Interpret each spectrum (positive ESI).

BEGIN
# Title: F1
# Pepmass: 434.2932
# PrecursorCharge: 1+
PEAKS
#1 m/z: 57.0707; Int: 98 C4H9+
#2 m/z: 76.0223; Int: 107 C2H6NS+
#3 m/z: 81.0708; Int: 132 C6H9+
#4 m/z: 83.0860; Int: 97 C6H11+
#5 m/z: 89.0063; Int: 173 C3H5OS+
#6 m/z: 95.0859; Int: 134 C7H11+
#7 m/z: 107.0167; Int: 155 C3H7O2S+
#8 m/z: 120.0118; Int: 508 C3H6NO2S+
#9 m/z: 122.0275; Int: 361 C3H8NO2S+
#10 m/z: 123.1174; Int: 94 C9H15+
#11 m/z: 132.0482; Int: 169 C5H10NOS+
#12 m/z: 133.0320; Int: 95 C5H9O2S+
#13 m/z: 160.0428; Int: 273 C6H10NO2S+
#14 m/z: 161.0262; Int: 109
#15 m/z: 165.0916; Int: 119 C10H13O2+
#16 m/z: 178.0531; Int: 149 C6H12NO3S+
#17 m/z: 179.0374; Int: 999 C6H11O4S+
#18 m/z: 196.0642; Int: 623 C6H14NO4S+
#19 m/z: 256.2632; Int: 101 C16H34NO+
#20 m/z: 313.2752; Int: 175 C19H37O3+
#21 m/z: 326.2681; Int: 377
#22 m/z: 358.2412; Int: 508 C19H36NO3S+ loss of C3H8O2
END
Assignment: Likely formula C22H43NO5S ([M+H]+, ion C22H44NO5S+). Elutes at 405 s.
Candidates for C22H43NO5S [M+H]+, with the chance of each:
CCCCCCCCCCCCCCCC(=O)NC(CSCC(O)CO)C(=O)O 0.50
CCCCCCCCCCCCCCCC(=O)NC(CSC(CO)CO)C(=O)O 0.09
something else 0.41

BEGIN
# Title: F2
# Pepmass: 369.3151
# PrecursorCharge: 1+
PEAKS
#1 m/z: 57.0344; Int: 196 C3H5O+
#2 m/z: 81.0706; Int: 263 C6H9+
#3 m/z: 95.0862; Int: 385 C7H11+
#4 m/z: 107.0862; Int: 313 C8H11+
#5 m/z: 109.1015; Int: 273 C8H13+
#6 m/z: 113.0965; Int: 870 C7H13O+
#7 m/z: 119.0860; Int: 179 C9H11+
#8 m/z: 121.1018; Int: 420 C9H13+
#9 m/z: 133.1013; Int: 216 C10H13+
#10 m/z: 135.1167; Int: 303 C10H15+
#11 m/z: 147.1164; Int: 337 C11H15+
#12 m/z: 149.1327; Int: 245 C11H17+
#13 m/z: 161.1326; Int: 286 C12H17+
#14 m/z: 173.1329; Int: 201 C13H17+
#15 m/z: 175.1484; Int: 379 C13H19+
#16 m/z: 187.1484; Int: 437 C14H19+
#17 m/z: 189.1637; Int: 434 C14H21+
#18 m/z: 201.1641; Int: 321 C15H21+
#19 m/z: 215.1796; Int: 279 C16H23+
#20 m/z: 241.1948; Int: 253 C18H25+
#21 m/z: 351.3049; Int: 950 C26H39+ loss of H2O
#22 m/z: 369.3161; Int: 999 precursor
END
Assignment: Ion formula C26H41O+; adduct and structure open. Likely class: Steroids and steroid derivatives. Elutes at 409 s.
Candidates, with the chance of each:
CCC(=O)CCC(C)C1CCC2C3CC=C4CC(O)CCC4(C)C3CCC12C as [M+H-H2O]+ 0.13
CCC(=O)CCC(C)C1CCC2C3CC(O)C4CC(O)CCC4(C)C3CCC12C as [M+H-2H2O]+ (in silico) 0.04
CCC(=O)CCC(C)C1CCC2C3C(O)CC4CC(O)CCC4(C)C3CCC12C as [M+H-2H2O]+ (in silico) 0.03
something else 0.80

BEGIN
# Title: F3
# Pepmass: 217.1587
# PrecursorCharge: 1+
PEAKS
#1 m/z: 80.9487; Int: 236
#2 m/z: 107.0861; Int: 283 C8H11+
#3 m/z: 109.0650; Int: 267 C7H9O+
#4 m/z: 109.1020; Int: 248 C8H13+
#5 m/z: 121.1013; Int: 268 C9H13+ loss of C6H8O
#6 m/z: 147.1173; Int: 245 C11H15+ loss of C4H6O
#7 m/z: 157.1008; Int: 308 C12H13+ loss of C3H8O
#8 m/z: 161.1331; Int: 397 C12H17+ loss of C3H4O
#9 m/z: 217.1595; Int: 999 precursor
END
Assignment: Ion formula C15H21O+; adduct and structure open. Likely class: Prenol lipids. Elutes at 411 s.

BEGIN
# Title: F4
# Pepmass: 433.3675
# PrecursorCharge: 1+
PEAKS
#1 m/z: 55.0551; Int: 240 C4H7+
#2 m/z: 57.0707; Int: 136 C4H9+
#3 m/z: 69.0706; Int: 363 C5H9+
#4 m/z: 71.0864; Int: 163 C5H11+
#5 m/z: 83.0862; Int: 323 C6H11+
#6 m/z: 95.0858; Int: 191 C7H11+
#7 m/z: 97.1017; Int: 497 C7H13+
#8 m/z: 109.1017; Int: 216 C8H13+
#9 m/z: 111.1175; Int: 141 C8H15+
#10 m/z: 133.1012; Int: 121 C10H13+
#11 m/z: 145.1013; Int: 136 C11H13+
#12 m/z: 147.1173; Int: 122 C11H15+
#13 m/z: 159.1167; Int: 123 C12H15+
#14 m/z: 165.0913; Int: 197 C10H13O2+
#15 m/z: 199.1486; Int: 177 C15H19+
#16 m/z: 215.1800; Int: 253 C16H23+
#17 m/z: 217.1578; Int: 121
#18 m/z: 227.1806; Int: 134 C17H23+
#19 m/z: 233.1900; Int: 139 C16H25O+
#20 m/z: 235.1693; Int: 448 C15H23O2+
#21 m/z: 415.3588; Int: 999 C28H47O2+ loss of H2O
#22 m/z: 433.3687; Int: 130 precursor
END
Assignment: Best ion formula, uncertain: C28H49O3+. Elutes at 418 s.

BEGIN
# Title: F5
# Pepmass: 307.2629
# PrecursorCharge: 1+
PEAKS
#1 m/z: 57.0707; Int: 43 C4H9+
#2 m/z: 69.0706; Int: 60 C5H9+
#3 m/z: 71.0862; Int: 68 C5H11+
#4 m/z: 81.0705; Int: 76 C6H9+
#5 m/z: 83.0859; Int: 71 C6H11+
#6 m/z: 93.0704; Int: 78 C7H9+
#7 m/z: 95.0859; Int: 66 C7H11+
#8 m/z: 97.1018; Int: 58 C7H13+
#9 m/z: 107.0860; Int: 62 C8H11+
#10 m/z: 109.1016; Int: 71 C8H13+
#11 m/z: 121.1017; Int: 53 C9H13+
#12 m/z: 135.0807; Int: 158 C9H11O+
#13 m/z: 135.1164; Int: 49 C10H15+
#14 m/z: 149.0961; Int: 112 C10H13O+
#15 m/z: 153.0910; Int: 128 C9H13O2+
#16 m/z: 163.1113; Int: 69 C11H15O+
#17 m/z: 177.1278; Int: 141 C12H17O+
#18 m/z: 289.2522; Int: 999 C20H33O+ loss of H2O
#19 m/z: 290.2563; Int: 64
#20 m/z: 307.2628; Int: 475 precursor
END
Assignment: Likely formula C20H34O2 ([M+H]+, ion C20H35O2+). Elutes at 422 s.

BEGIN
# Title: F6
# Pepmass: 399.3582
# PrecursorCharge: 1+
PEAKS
#1 m/z: 55.0552; Int: 54 C4H7+
#2 m/z: 58.0660; Int: 59 C3H8N+
#3 m/z: 71.0865; Int: 55 C5H11+
#4 m/z: 76.0764; Int: 576 C3H10NO+
#5 m/z: 83.0861; Int: 74 C6H11+
#6 m/z: 86.0971; Int: 999 C5H12N+
#7 m/z: 95.0859; Int: 67 C7H11+
#8 m/z: 107.0855; Int: 88 C8H11+
#9 m/z: 109.1014; Int: 48 C8H13+
#10 m/z: 121.1014; Int: 53 C9H13+
#11 m/z: 135.1168; Int: 90 C10H15+
#12 m/z: 145.1003; Int: 51
#13 m/z: 191.1785; Int: 46
#14 m/z: 381.3493; Int: 101 C23H45N2O2+ loss of H2O
END
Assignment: Likely formula C23H46N2O3 ([M+H]+, ion C23H47N2O3+). Likely class: Carboxylic acids and derivatives. Elutes at 428 s.

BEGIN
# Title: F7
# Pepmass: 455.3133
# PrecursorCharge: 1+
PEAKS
#1 m/z: 75.9900; Int: 12
#2 m/z: 109.1016; Int: 16 C8H13+
#3 m/z: 123.0420; Int: 27 C5H8NaO2+
#4 m/z: 355.2619; Int: 129 C22H36NaO2+
#5 m/z: 356.2645; Int: 18
#6 m/z: 437.3029; Int: 32 C27H42NaO3+ loss of H2O
#7 m/z: 455.3137; Int: 999 precursor
END
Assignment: Likely formula C27H44O4 ([M+Na]+, ion C27H44NaO4+). Elutes at 434 s.

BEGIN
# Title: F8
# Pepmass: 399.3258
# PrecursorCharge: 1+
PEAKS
#1 m/z: 81.0706; Int: 261 C6H9+
#2 m/z: 83.0861; Int: 93 C6H11+
#3 m/z: 93.0703; Int: 86 C7H9+
#4 m/z: 95.0860; Int: 316 C7H11+
#5 m/z: 97.1019; Int: 100 C7H13+
#6 m/z: 107.0860; Int: 157 C8H11+
#7 m/z: 109.1015; Int: 179 C8H13+
#8 m/z: 121.1016; Int: 129 C9H13+
#9 m/z: 135.1169; Int: 191 C10H15+
#10 m/z: 147.1172; Int: 240 C11H15+
#11 m/z: 149.1325; Int: 160 C11H17+
#12 m/z: 159.0804; Int: 85 C11H11O+
#13 m/z: 161.1325; Int: 245 C12H17+
#14 m/z: 173.1325; Int: 98 C13H17+
#15 m/z: 175.1484; Int: 105 C13H19+
#16 m/z: 189.1630; Int: 84
#17 m/z: 201.1275; Int: 119 C14H17O+
#18 m/z: 215.1430; Int: 186 C15H19O+
#19 m/z: 233.1538; Int: 123
#20 m/z: 245.1540; Int: 133
#21 m/z: 381.3159; Int: 133 C27H41O+ loss of H2O
#22 m/z: 399.3258; Int: 999 precursor
END
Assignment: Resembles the [M+H-H2O]+ spectrum of 24(S)-hydroxycholesterol (CC(C)C(O)CCC(C)C1CCC2C3CC=C4CC(O)CCC4(C)C3CCC12C, m/z 385.3465); the precursor differs by +O -H2. (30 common, 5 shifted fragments) Ion formula C27H43O2+. Reads as CH2 oxidized to a carbonyl. The scaffold is a hypothesis. Elutes at 447 s.

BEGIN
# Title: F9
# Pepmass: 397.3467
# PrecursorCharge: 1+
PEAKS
#1 m/z: 69.0706; Int: 174 C5H9+
#2 m/z: 71.0863; Int: 153 C5H11+
#3 m/z: 81.0705; Int: 201 C6H9+
#4 m/z: 95.0864; Int: 371 C7H11+
#5 m/z: 97.0653; Int: 168 C6H9O+
#6 m/z: 105.0699; Int: 135 C8H9+
#7 m/z: 107.0860; Int: 143 C8H11+
#8 m/z: 109.1018; Int: 457 C8H13+
#9 m/z: 111.0809; Int: 256 C7H11O+
#10 m/z: 119.0861; Int: 310 C9H11+
#11 m/z: 121.1014; Int: 190 C9H13+
#12 m/z: 123.1171; Int: 145 C9H15+
#13 m/z: 133.1021; Int: 141 C10H13+
#14 m/z: 135.1173; Int: 146 C10H15+
#15 m/z: 137.0962; Int: 184 C9H13O+
#16 m/z: 147.1171; Int: 221 C11H15+
#17 m/z: 149.1334; Int: 110 C11H17+
#18 m/z: 157.1013; Int: 119 C12H13+
#19 m/z: 171.1172; Int: 287 C13H15+
#20 m/z: 289.2513; Int: 112
#21 m/z: 379.3372; Int: 333 C28H43+ loss of H2O
#22 m/z: 397.3496; Int: 999 precursor
END
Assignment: Ion formula C28H45O+; adduct and structure open. Likely class: Steroids and steroid derivatives. Elutes at 460 s.

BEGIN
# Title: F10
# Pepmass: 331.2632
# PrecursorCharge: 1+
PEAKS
#1 m/z: 67.0553; Int: 150 C5H7+
#2 m/z: 70.9342; Int: 54
#3 m/z: 81.0706; Int: 181 C6H9+
#4 m/z: 91.0549; Int: 114 C7H7+
#5 m/z: 93.0706; Int: 161 C7H9+
#6 m/z: 95.0861; Int: 306 C7H11+
#7 m/z: 105.0706; Int: 118 C8H9+
#8 m/z: 107.0861; Int: 120 C8H11+
#9 m/z: 109.1018; Int: 159 C8H13+
#10 m/z: 119.0858; Int: 171 C9H11+
#11 m/z: 121.1012; Int: 121 C9H13+
#12 m/z: 133.1018; Int: 203 C10H13+
#13 m/z: 135.1168; Int: 138 C10H15+
#14 m/z: 145.1015; Int: 65 C11H13+
#15 m/z: 147.1171; Int: 191 C11H15+
#16 m/z: 149.1326; Int: 129 C11H17+
#17 m/z: 161.1333; Int: 176 C12H17+
#18 m/z: 175.1489; Int: 129 C13H19+
#19 m/z: 203.1792; Int: 64 C15H23+
#20 m/z: 313.3487; Int: 64
#21 m/z: 331.2629; Int: 999 precursor
END
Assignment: Ion formula C22H35O2+; adduct and structure open. Elutes at 474 s.

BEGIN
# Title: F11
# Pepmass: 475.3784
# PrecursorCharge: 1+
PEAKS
#1 m/z: 57.0707; Int: 54 C4H9+
#2 m/z: 67.0551; Int: 53 C5H7+
#3 m/z: 69.0707; Int: 48 C5H9+
#4 m/z: 81.0706; Int: 271 C6H9+
#5 m/z: 93.0706; Int: 70 C7H9+
#6 m/z: 95.0861; Int: 165 C7H11+
#7 m/z: 97.1015; Int: 60 C7H13+
#8 m/z: 107.0861; Int: 145 C8H11+
#9 m/z: 109.1015; Int: 523 C8H13+
#10 m/z: 119.0857; Int: 56 C9H11+
#11 m/z: 121.1013; Int: 114 C9H13+
#12 m/z: 123.1172; Int: 999 C9H15+
#13 m/z: 124.1207; Int: 69
#14 m/z: 135.1171; Int: 155 C10H15+
#15 m/z: 147.1166; Int: 72 C11H15+
#16 m/z: 149.1325; Int: 247 C11H17+
#17 m/z: 151.1123; Int: 74 C10H15O+
#18 m/z: 161.1326; Int: 75 C12H17+
#19 m/z: 251.0477; Int: 78
#20 m/z: 291.2326; Int: 124 C19H31O2+
#21 m/z: 307.1113; Int: 93
#22 m/z: 363.1712; Int: 120
END
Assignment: Ion formula C30H51O4+; adduct and structure open. Elutes at 475 s.

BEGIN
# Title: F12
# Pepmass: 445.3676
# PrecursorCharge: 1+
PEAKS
#1 m/z: 69.0708; Int: 72 C5H9+
#2 m/z: 83.0861; Int: 101 C6H11+
#3 m/z: 91.0577; Int: 93
#4 m/z: 95.0864; Int: 67 C7H11+
#5 m/z: 97.1018; Int: 105 C7H13+
#6 m/z: 149.0965; Int: 92 C10H13O+
#7 m/z: 163.1121; Int: 110 C11H15O+
#8 m/z: 165.0913; Int: 999 C10H13O2+
#9 m/z: 191.1073; Int: 123 C12H15O2+
#10 m/z: 199.0317; Int: 59
#11 m/z: 205.1227; Int: 132 C13H17O2+
#12 m/z: 207.9900; Int: 60
#13 m/z: 358.8968; Int: 64
END
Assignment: Ion formula C29H49O3+; adduct and structure open. Likely class: Prenol lipids. Elutes at 495 s.

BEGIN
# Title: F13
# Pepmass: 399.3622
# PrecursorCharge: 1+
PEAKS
#1 m/z: 57.0707; Int: 109 C4H9+
#2 m/z: 69.0707; Int: 116 C5H9+
#3 m/z: 71.0861; Int: 66 C5H11+
#4 m/z: 81.0704; Int: 157 C6H9+
#5 m/z: 83.0863; Int: 130 C6H11+
#6 m/z: 95.0862; Int: 159 C7H11+
#7 m/z: 107.0861; Int: 83 C8H11+
#8 m/z: 109.1013; Int: 116 C8H13+
#9 m/z: 111.1172; Int: 83 C8H15+
#10 m/z: 121.1014; Int: 155 C9H13+
#11 m/z: 123.1170; Int: 205 C9H15+
#12 m/z: 135.1174; Int: 65 C10H15+
#13 m/z: 147.1174; Int: 104 C11H15+
#14 m/z: 161.1327; Int: 74 C12H17+
#15 m/z: 163.1117; Int: 75 C11H15O+
#16 m/z: 173.1324; Int: 163 C13H17+
#17 m/z: 187.1487; Int: 71 C14H19+
#18 m/z: 215.1804; Int: 112 C16H23+
#19 m/z: 269.2268; Int: 85 C20H29+
#20 m/z: 289.2536; Int: 140 C20H33O+
#21 m/z: 381.3516; Int: 267 C28H45+ loss of H2O
#22 m/z: 399.3620; Int: 999 precursor
END
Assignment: Ion formula C28H47O+; adduct and structure open. Likely class: Steroids and steroid derivatives. Elutes at 529 s.

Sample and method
Organism or sample type: Rattus norvegicus
Acquired on: Q Exactive
Preparation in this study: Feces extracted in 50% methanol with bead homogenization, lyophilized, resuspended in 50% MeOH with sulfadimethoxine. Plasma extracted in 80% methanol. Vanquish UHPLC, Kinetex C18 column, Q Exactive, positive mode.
Latitude and longitude as deposited: 42.06 N, 87.67 W
Strain: Sprague Dawley
Treatment: prebiotic diet (GOS and polydextrose)
Material: feces
Time: time point 4
Method: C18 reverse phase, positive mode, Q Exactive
Extract: methanol-water methanol-water (1:1)
Sleep: ad libitum
Dataset: ONR Primary - Stool and Plasma
Repository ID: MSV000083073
